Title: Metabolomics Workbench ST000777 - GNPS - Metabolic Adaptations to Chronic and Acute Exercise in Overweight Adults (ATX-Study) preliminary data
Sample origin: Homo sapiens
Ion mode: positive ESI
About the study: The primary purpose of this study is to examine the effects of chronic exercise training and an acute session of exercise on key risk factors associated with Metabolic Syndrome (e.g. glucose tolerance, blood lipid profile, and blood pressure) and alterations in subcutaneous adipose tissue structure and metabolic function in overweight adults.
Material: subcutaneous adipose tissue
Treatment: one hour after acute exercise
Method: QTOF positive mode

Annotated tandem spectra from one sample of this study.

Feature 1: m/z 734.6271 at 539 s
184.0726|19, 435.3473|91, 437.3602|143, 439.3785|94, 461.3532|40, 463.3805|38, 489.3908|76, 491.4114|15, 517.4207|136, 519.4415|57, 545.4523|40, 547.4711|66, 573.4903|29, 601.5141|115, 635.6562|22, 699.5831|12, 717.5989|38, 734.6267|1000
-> The ion is C45H84NO6+. Class: Glycerolipids.
Fragment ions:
- 184.0726 C9H12O4+•
- 435.3473 C27H47O4+
- 437.3602 C27H49O4+
- 439.3785 C27H51O4+
- 461.3532 C28H47NO4+•
- 463.3805 C29H51O4+
- 491.4114 C31H55O4+
- 519.4415 C33H59O4+
- 547.4711 C35H63O4+
- 573.4903 C37H65O4+
- 717.5989 C45H81O6+ (NH3 lost)
- 734.6267 C45H84NO6+ precursor

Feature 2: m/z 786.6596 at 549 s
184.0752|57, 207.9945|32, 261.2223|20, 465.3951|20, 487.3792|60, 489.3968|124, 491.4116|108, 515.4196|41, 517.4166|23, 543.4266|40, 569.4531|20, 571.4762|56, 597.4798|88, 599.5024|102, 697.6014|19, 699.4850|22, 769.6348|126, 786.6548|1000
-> Level 4: C49H88NO6+.
Fragment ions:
- 184.0752 C12H10NO+
- 261.2223 C18H29O+
- 465.3951 C29H53O4+
- 487.3792 C31H51O4+
- 489.3968 C31H53O4+
- 491.4116 C31H55O4+
- 517.4166 C32H55NO4+•
- 543.4266 C34H57NO4+•
- 569.4531 C37H61O4+
- 571.4762 C37H63O4+
- 597.4798 C38H63NO4+•
- 599.5024 C39H67O4+
- 697.6014 C45H79NO4+•
- 769.6348 C49H85O6+ (NH3 lost)
- 786.6548 C49H88NO6+ precursor

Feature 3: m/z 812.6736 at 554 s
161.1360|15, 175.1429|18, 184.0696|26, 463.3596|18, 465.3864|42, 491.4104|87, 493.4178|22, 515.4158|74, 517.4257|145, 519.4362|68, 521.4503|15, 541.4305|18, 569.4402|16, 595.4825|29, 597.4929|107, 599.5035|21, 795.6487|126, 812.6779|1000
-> The ion is C51H90NO6+. Class: Glycerolipids.
Fragment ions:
- 491.4104 C31H55O4+
- 517.4257 C33H57O4+
- 595.4825 C35H65NO6+•
- 597.4929 C39H65O4+
- 599.5035 C39H67O4+
- 795.6487 C51H87O6+ (NH3 lost)
- 812.6779 C51H90NO6+ precursor

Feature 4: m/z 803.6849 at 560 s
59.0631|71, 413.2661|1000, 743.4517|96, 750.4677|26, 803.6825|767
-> The ion is C49H91N2O6+. This ion alone may not settle the call.
Fragment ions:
- 413.2661 C21H37N2O6+
- 803.6825 C49H91N2O6+ precursor

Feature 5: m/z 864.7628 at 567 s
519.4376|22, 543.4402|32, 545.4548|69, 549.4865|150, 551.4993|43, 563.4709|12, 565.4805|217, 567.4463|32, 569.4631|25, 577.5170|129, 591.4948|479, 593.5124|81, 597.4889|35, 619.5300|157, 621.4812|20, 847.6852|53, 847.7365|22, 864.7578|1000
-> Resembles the [M+NH4]+ spectrum of TG 50:3 (m/z 846.7545); the precursor differs by +H2O. Ion formula C53H102NO7+. The scaffold is a hypothesis.
Fragment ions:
- 549.4865 C35H65O4+
- 577.5170 C37H69O4+
- 591.4948 C37H67O5+
- 593.5124 C37H69O5+
- 847.7365 C53H99O7+ (NH3 lost)
- 864.7578 C53H102NO7+ precursor

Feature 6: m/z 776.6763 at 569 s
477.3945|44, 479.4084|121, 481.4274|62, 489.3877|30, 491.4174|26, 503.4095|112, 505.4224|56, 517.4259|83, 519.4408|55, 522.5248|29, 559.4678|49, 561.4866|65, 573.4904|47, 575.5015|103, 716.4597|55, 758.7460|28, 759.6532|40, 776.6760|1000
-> The ion is C48H90NO6+. Class: Glycerolipids.
Fragment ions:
- 477.3945 C30H53O4+
- 479.4084 C30H55O4+
- 481.4274 C30H57O4+
- 503.4095 C32H55O4+
- 505.4224 C32H57O4+
- 517.4259 C33H57O4+
- 519.4408 C33H59O4+
- 522.5248 C34H68NO2+
- 561.4866 C36H65O4+
- 573.4904 C37H65O4+
- 575.5015 C37H67O4+
- 759.6532 C48H87O6+ (NH3 lost)
- 776.6760 C48H90NO6+ precursor

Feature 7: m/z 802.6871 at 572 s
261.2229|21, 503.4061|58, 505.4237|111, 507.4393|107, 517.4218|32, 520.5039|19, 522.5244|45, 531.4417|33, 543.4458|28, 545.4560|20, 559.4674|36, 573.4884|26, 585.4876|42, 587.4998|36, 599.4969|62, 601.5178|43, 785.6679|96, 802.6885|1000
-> The ion is C50H92NO6+. Class: Glycerolipids.
Fragment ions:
- 261.2229 C18H29O+
- 505.4237 C32H57O4+
- 507.4393 C32H59O4+
- 520.5039 C38H64+•
- 522.5244 C34H68NO2+
- 531.4417 C34H59O4+
- 545.4560 C35H61O4+
- 573.4884 C37H65O4+
- 585.4876 C38H65O4+
- 601.5178 C39H69O4+
- 785.6679 C50H89O6+ (NH3 lost)
- 802.6885 C50H92NO6+ precursor

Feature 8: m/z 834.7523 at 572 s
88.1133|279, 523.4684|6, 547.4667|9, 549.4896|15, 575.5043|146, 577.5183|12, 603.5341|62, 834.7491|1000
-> The ion is C52H100NO6+. Class: Glycerolipids.
Fragment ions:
- 549.4896 C35H65O4+
- 575.5043 C37H67O4+
- 577.5183 C37H69O4+
- 603.5341 C39H71O4+
- 834.7491 C52H100NO6+ precursor

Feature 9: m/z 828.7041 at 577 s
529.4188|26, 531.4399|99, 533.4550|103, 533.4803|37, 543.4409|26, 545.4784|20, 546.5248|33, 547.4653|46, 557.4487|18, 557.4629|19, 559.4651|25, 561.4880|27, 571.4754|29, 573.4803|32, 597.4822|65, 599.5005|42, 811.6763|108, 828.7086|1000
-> The ion is C52H94NO6+. Class: Glycerolipids.
Fragment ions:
- 531.4399 C34H59O4+
- 533.4550 C34H61O4+
- 533.4803 C31H65O6+
- 543.4409 C35H59O4+
- 545.4784 C32H65O6+
- 546.5248 C36H68NO2+
- 557.4487 C35H59NO4+•
- 561.4880 C36H65O4+
- 571.4754 C37H63O4+
- 599.5005 C39H67O4+
- 811.6763 C52H91O6+ (NH3 lost)
- 828.7086 C52H94NO6+ precursor

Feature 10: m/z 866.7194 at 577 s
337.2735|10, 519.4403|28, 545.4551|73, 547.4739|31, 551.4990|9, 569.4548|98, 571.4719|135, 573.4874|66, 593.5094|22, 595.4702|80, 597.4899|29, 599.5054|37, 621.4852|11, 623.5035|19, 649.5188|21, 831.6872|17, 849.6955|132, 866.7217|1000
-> Lipid: TG 52:7 (C55H92O6, [M+NH4]+).
Fragment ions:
- 337.2735 C21H37O3+
- 519.4403 C33H59O4+
- 545.4551 C35H61O4+
- 547.4739 C35H63O4+
- 569.4548 C37H61O4+
- 571.4719 C37H63O4+
- 573.4874 C37H65O4+
- 595.4702 C39H63O4+
- 597.4899 C39H65O4+
- 599.5054 C39H67O4+
- 621.4852 C41H65O4+
- 623.5035 C41H67O4+
- 649.5188 C43H69O4+
- 831.6872 C55H91O5+ (H2O + NH3 lost)
- 849.6955 C55H93O6+ (NH3 lost)
- 866.7217 C55H96NO6+ precursor

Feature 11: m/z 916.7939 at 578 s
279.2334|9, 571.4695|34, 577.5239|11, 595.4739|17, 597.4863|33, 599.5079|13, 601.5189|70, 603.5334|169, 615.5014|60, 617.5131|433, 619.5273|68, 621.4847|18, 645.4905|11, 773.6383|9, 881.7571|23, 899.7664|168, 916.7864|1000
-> Best formula C57H102O7 as [M+NH4]+; not identified further.
Fragment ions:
- 571.4695 C37H63O4+
- 601.5189 C39H69O4+
- 603.5334 C39H71O4+
- 615.5014 C39H67O5+
- 617.5131 C39H69O5+
- 619.5273 C39H71O5+
- 881.7571 C57H101O6+ (H2O + NH3 lost)
- 899.7664 C57H103O7+ (NH3 lost)

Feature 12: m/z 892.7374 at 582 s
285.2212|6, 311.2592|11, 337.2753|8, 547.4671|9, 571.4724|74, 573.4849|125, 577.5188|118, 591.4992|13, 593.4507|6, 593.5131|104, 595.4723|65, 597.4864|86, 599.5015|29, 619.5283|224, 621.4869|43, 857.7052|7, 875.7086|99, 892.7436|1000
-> [M+NH4]+ of TG 54:8, C57H94O6 (rule-based lipid annotation). Sum composition; the individual chains are not resolved.
Fragment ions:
- 311.2592 C19H35O3+
- 571.4724 C37H63O4+
- 573.4849 C37H65O4+
- 577.5188 C37H69O4+
- 591.4992 C37H67O5+
- 593.5131 C37H69O5+
- 595.4723 C39H63O4+
- 597.4864 C39H65O4+
- 599.5015 C39H67O4+
- 619.5283 C39H71O5+
- 621.4869 C41H65O4+
- 875.7086 C57H95O6+ (NH3 lost)
- 892.7436 C57H98NO6+ precursor

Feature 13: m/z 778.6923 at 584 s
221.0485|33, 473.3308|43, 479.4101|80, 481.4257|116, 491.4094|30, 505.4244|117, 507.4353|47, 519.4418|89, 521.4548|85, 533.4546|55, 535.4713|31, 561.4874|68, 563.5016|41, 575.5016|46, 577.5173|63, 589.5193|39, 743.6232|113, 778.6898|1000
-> The ion is C48H92NO6+. Class: Glycerolipids.
Fragment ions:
- 479.4101 C30H55O4+
- 481.4257 C30H57O4+
- 491.4094 C31H55O4+
- 505.4244 C32H57O4+
- 519.4418 C33H59O4+
- 521.4548 C33H61O4+
- 533.4546 C34H61O4+
- 535.4713 C34H63O4+
- 561.4874 C36H65O4+
- 563.5016 C36H67O4+
- 575.5016 C37H67O4+
- 577.5173 C37H69O4+
- 589.5193 C38H69O4+
- 778.6898 C48H92NO6+ precursor

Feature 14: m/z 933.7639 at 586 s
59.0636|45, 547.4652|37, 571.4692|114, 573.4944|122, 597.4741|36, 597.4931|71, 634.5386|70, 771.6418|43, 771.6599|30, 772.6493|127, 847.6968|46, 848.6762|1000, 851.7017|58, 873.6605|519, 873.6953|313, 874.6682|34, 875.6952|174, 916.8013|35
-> The ion is C59H101N2O6+. This ion alone may not settle the call.
Fragment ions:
- 634.5386 C39H72NO5+
- 772.6493 C48H86NO6+
- 848.6762 C54H90NO6+ (C5H11N lost)
- 851.7017 C57H91N2O3+ (C2H10O3 lost)
- 873.6953 C57H93O6+ (C2H8N2 lost)
- 875.6952 C56H93NO6+•

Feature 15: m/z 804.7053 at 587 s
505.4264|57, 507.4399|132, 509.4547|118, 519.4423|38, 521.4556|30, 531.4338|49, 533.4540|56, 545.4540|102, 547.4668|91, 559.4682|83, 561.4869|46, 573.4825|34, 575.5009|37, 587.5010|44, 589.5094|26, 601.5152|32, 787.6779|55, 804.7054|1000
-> triacylglycerol; TG 47:3; C50H90O6; [M+NH4]+.
Fragment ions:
- 505.4264 C32H57O4+
- 507.4399 C32H59O4+
- 509.4547 C32H61O4+
- 519.4423 C33H59O4+
- 521.4556 C33H61O4+
- 533.4540 C34H61O4+
- 545.4540 C35H61O4+
- 561.4869 C36H65O4+
- 575.5009 C37H67O4+
- 587.5010 C38H67O4+
- 589.5094 C37H67NO4+•
- 787.6779 C50H91O6+ (NH3 lost)
- 804.7054 C50H94NO6+ precursor

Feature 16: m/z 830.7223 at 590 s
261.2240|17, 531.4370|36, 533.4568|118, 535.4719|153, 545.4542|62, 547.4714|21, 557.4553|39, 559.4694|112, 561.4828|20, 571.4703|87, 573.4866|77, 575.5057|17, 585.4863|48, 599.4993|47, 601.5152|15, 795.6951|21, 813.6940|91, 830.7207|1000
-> Level 3: TG 49:4 | C52H92O6 | [M+NH4]+.
Fragment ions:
- 533.4568 C34H61O4+
- 535.4719 C34H63O4+
- 545.4542 C35H61O4+
- 547.4714 C35H63O4+
- 557.4553 C36H61O4+
- 559.4694 C36H63O4+
- 571.4703 C37H63O4+
- 573.4866 C37H65O4+
- 575.5057 C37H67O4+
- 585.4863 C38H65O4+
- 813.6940 C52H93O6+ (NH3 lost)
- 830.7207 C52H96NO6+ precursor

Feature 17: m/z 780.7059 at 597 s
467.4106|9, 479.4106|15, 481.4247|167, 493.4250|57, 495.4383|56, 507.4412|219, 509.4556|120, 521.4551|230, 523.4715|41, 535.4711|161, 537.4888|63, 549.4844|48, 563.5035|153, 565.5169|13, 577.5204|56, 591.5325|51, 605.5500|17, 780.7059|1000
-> Level 3: TG 45:1 | C48H90O6 | [M+NH4]+. Sum composition; the individual chains are not resolved.
Fragment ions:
- 479.4106 C30H55O4+
- 481.4247 C30H57O4+
- 493.4250 C31H57O4+
- 495.4383 C31H59O4+
- 507.4412 C32H59O4+
- 509.4556 C32H61O4+
- 521.4551 C33H61O4+
- 523.4715 C33H63O4+
- 535.4711 C34H63O4+
- 537.4888 C34H65O4+
- 563.5035 C36H67O4+
- 565.5169 C36H69O4+
- 577.5204 C37H69O4+
- 591.5325 C38H71O4+
- 605.5500 C39H73O4+
- 780.7059 C48H94NO6+ precursor

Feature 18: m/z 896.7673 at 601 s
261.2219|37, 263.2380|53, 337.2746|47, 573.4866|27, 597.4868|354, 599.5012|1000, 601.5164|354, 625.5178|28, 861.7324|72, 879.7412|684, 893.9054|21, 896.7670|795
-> Lipid: TG 54:6 (C57H98O6, [M+NH4]+).
Fragment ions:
- 263.2380 C18H31O+
- 337.2746 C21H37O3+
- 597.4868 C39H65O4+
- 599.5012 C39H67O4+
- 601.5164 C39H69O4+
- 861.7324 C57H97O5+ (H2O + NH3 lost)
- 879.7412 C57H99O6+ (NH3 lost)
- 896.7670 C57H102NO6+ precursor

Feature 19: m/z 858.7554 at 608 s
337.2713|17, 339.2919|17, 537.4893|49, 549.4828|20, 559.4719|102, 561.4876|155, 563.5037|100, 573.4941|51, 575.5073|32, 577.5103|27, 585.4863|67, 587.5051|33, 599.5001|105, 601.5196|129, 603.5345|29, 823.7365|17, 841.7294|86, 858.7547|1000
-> The ion is C54H100NO6+. Class: Glycerolipids.
Fragment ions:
- 537.4893 C34H65O4+
- 559.4719 C36H63O4+
- 561.4876 C36H65O4+
- 563.5037 C36H67O4+
- 575.5073 C37H67O4+
- 577.5103 C36H67NO4+•
- 585.4863 C38H65O4+
- 587.5051 C38H67O4+
- 599.5001 C39H67O4+
- 601.5196 C39H69O4+
- 603.5345 C39H71O4+
- 823.7365 C54H97NO4+•
- 841.7294 C54H97O6+ (NH3 lost)
- 858.7547 C54H100NO6+ precursor

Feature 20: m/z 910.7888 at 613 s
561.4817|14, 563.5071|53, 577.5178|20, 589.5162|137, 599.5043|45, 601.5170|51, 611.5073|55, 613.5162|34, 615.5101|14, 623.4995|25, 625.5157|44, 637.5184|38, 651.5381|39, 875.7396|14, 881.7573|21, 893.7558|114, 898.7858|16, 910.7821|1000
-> The ion is C58H104NO6+. Class: Glycerolipids.
Fragment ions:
- 577.5178 C37H69O4+
- 589.5162 C38H69O4+
- 599.5043 C39H67O4+
- 601.5170 C39H69O4+
- 611.5073 C40H67O4+
- 613.5162 C40H69O4+
- 625.5157 C41H69O4+
- 637.5184 C42H69O4+
- 651.5381 C43H71O4+
- 881.7573 C57H101O6+ (CH3N lost)
- 893.7558 C58H101O6+ (NH3 lost)
- 910.7821 C58H104NO6+ precursor

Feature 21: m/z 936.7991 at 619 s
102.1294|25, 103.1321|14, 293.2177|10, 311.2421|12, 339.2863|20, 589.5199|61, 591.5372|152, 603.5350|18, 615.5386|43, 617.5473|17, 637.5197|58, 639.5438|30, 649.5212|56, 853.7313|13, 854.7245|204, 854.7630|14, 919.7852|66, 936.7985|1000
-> The ion is C60H106NO6+. Class: Glycerolipids.
Fragment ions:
- 589.5199 C38H69O4+
- 591.5372 C38H71O4+
- 603.5350 C39H71O4+
- 617.5473 C40H73O4+
- 637.5197 C42H69O4+
- 649.5212 C43H69O4+
- 853.7313 C55H97O6+ (C5H9N lost)
- 854.7245 C54H96NO6+ (C6H10 lost)
- 854.7630 C55H100NO5+ (C5H6O lost)
- 936.7985 C60H106NO6+ precursor

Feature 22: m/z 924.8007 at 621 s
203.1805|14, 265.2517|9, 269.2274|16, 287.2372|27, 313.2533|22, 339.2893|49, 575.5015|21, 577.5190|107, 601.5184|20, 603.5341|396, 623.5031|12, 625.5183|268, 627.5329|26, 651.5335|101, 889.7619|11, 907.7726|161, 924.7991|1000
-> triacylglycerol; TG 56:6; C59H102O6; [M+NH4]+.
Fragment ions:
- 269.2274 C20H29+
- 287.2372 C20H31O+
- 313.2533 C22H33O+
- 339.2893 C21H39O3+
- 575.5015 C37H67O4+
- 577.5190 C37H69O4+
- 601.5184 C39H69O4+
- 603.5341 C39H71O4+
- 625.5183 C41H69O4+
- 627.5329 C41H71O4+
- 651.5335 C43H71O4+
- 907.7726 C59H103O6+ (NH3 lost)
- 924.7991 C59H106NO6+ precursor

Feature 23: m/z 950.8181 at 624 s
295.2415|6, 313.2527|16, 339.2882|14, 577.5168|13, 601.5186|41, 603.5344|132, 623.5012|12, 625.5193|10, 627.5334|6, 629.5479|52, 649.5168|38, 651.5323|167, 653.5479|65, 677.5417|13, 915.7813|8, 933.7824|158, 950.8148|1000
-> The ion is C61H108NO6+. Class: Glycerolipids.
Fragment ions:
- 313.2527 C22H33O+
- 339.2882 C21H39O3+
- 577.5168 C37H69O4+
- 601.5186 C39H69O4+
- 603.5344 C39H71O4+
- 623.5012 C41H67O4+
- 625.5193 C41H69O4+
- 629.5479 C41H73O4+
- 649.5168 C43H69O4+
- 651.5323 C43H71O4+
- 653.5479 C43H73O4+
- 915.7813 C61H103O5+ (H2O + NH3 lost)
- 950.8148 C61H108NO6+ precursor

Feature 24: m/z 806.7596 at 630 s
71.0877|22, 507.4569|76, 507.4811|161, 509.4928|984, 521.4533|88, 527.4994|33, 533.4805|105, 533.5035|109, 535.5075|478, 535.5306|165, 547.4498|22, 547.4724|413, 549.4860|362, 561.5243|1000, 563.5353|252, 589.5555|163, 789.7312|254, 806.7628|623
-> Likely formula C51H96O5 ([M+NH4]+, ion C51H100NO5+). Class: Glycerolipids.
Fragment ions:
- 507.4811 C33H63O3+
- 509.4928 C33H65O3+
- 533.4805 C34H63NO3+•
- 535.5075 C35H67O3+
- 549.4860 C35H65O4+
- 561.5243 C37H69O3+
- 589.5555 C39H73O3+
- 789.7312 C51H97O5+ (NH3 lost)
- 806.7628 C51H100NO5+ precursor

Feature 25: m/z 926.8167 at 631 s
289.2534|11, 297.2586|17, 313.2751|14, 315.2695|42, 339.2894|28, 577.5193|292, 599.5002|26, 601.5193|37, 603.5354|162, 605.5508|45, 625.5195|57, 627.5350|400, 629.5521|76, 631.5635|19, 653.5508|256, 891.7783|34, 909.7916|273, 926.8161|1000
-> Lipid: TG 56:5 (C59H104O6, [M+NH4]+). Sum composition; the individual chains are not resolved.
Fragment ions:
- 297.2586 C22H33+
- 315.2695 C22H35O+
- 339.2894 C21H39O3+
- 577.5193 C37H69O4+
- 599.5002 C39H67O4+
- 601.5193 C39H69O4+
- 603.5354 C39H71O4+
- 605.5508 C39H73O4+
- 625.5195 C41H69O4+
- 627.5350 C41H71O4+
- 629.5521 C41H73O4+
- 631.5635 C41H75O4+
- 653.5508 C43H73O4+
- 891.7783 C59H103O5+ (H2O + NH3 lost)
- 909.7916 C59H105O6+ (NH3 lost)
- 926.8161 C59H108NO6+ precursor

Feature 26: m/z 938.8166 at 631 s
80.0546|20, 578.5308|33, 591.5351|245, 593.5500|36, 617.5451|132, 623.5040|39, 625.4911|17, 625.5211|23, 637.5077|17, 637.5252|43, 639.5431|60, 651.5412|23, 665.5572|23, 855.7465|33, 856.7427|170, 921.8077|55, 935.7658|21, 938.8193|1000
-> The ion is C60H108NO6+. Class: Glycerolipids.
Fragment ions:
- 578.5308 C40H68NO+
- 591.5351 C38H71O4+
- 593.5500 C38H73O4+
- 623.5040 C41H67O4+
- 625.5211 C41H69O4+
- 637.5252 C38H71NO6+•
- 855.7465 C55H99O6+ (C5H9N lost)
- 856.7427 C54H98NO6+ (C6H10 lost)
- 938.8193 C60H108NO6+ precursor

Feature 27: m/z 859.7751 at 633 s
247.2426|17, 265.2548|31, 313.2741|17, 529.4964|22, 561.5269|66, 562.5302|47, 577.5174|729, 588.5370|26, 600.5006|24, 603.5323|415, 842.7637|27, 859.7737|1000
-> Likely formula C55H102O6 ([M+H]+, ion C55H103O6+). Class: Glycerolipids.
Fragment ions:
- 265.2548 C18H33O+
- 561.5269 C37H69O3+
- 577.5174 C37H69O4+
- 603.5323 C39H71O4+
- 859.7737 C55H103O6+ precursor

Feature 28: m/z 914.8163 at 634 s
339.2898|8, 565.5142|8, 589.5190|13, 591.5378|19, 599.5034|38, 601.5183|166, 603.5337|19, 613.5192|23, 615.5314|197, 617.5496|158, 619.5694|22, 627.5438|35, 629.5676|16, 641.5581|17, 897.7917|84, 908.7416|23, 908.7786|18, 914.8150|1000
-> Lipid: TG 55:4 (C58H104O6, [M+NH4]+).
Fragment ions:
- 589.5190 C38H69O4+
- 591.5378 C38H71O4+
- 599.5034 C39H67O4+
- 601.5183 C39H69O4+
- 603.5337 C39H71O4+
- 613.5192 C40H69O4+
- 615.5314 C40H71O4+
- 617.5496 C40H73O4+
- 619.5694 C40H75O4+
- 897.7917 C58H105O6+ (NH3 lost)
- 914.8150 C58H108NO6+ precursor

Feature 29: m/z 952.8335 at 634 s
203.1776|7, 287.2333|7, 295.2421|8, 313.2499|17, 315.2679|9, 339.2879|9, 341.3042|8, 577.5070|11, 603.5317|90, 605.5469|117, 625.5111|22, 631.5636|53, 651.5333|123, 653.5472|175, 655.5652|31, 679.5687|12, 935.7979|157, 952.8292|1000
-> The ion is C61H110NO6+. Class: Glycerolipids.
Fragment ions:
- 295.2421 C22H31+
- 315.2679 C22H35O+
- 339.2879 C21H39O3+
- 341.3042 C21H41O3+
- 603.5317 C39H71O4+
- 605.5469 C39H73O4+
- 625.5111 C40H67NO4+•
- 631.5636 C41H75O4+
- 651.5333 C43H71O4+
- 653.5472 C43H73O4+
- 655.5652 C43H75O4+
- 679.5687 C45H75O4+
- 952.8292 C61H110NO6+ precursor
